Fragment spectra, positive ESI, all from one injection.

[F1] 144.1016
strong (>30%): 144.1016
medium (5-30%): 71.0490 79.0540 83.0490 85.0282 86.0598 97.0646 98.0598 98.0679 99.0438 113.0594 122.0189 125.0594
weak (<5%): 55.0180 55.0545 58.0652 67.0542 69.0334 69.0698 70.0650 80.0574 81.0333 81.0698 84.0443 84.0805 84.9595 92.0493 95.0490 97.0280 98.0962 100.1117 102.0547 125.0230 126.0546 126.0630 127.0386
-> Composition C7H14NO2+; not identified further. Estimated probability 0.98. It comes off at 0.3 min.

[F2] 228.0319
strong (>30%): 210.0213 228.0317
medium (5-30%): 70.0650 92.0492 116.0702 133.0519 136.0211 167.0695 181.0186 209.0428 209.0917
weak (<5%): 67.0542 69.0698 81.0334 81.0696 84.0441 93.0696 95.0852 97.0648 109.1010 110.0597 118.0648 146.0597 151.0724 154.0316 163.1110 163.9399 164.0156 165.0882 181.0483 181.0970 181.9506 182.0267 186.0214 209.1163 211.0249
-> Likely formula C9H9NO4S ([M+H]+, ion C9H10NO4S+). Estimated probability 0.84. It comes off at 0.6 min.

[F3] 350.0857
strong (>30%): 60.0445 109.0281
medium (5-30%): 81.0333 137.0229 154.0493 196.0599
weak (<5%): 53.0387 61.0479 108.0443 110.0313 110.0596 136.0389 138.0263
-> Ion formula probably C16H16NO8+. Estimated probability 0.51. It comes off at 0.6 min.

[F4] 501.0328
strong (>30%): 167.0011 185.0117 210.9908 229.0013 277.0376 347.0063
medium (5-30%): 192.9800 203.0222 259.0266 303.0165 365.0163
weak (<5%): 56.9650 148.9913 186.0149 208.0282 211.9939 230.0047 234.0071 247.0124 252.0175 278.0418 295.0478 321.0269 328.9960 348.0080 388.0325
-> No annotation. It comes off at 0.5 min.

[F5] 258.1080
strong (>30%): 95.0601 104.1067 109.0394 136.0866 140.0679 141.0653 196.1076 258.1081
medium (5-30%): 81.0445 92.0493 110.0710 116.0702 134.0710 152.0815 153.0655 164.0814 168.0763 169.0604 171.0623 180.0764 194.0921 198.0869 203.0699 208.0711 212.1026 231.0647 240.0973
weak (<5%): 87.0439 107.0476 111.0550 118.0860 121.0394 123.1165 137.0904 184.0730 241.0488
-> Likely formula C10H15N3O5 ([M+H]+, ion C10H16N3O5+). Estimated probability 0.91. It comes off at 0.3 min.

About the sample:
Species: Alternaria
Instrument: Q Exactive
Study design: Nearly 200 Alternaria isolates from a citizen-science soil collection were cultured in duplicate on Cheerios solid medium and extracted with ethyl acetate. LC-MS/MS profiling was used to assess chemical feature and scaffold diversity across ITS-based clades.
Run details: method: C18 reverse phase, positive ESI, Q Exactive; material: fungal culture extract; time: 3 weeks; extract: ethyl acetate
Dataset: Chemical and Genetic Fungal Diversity
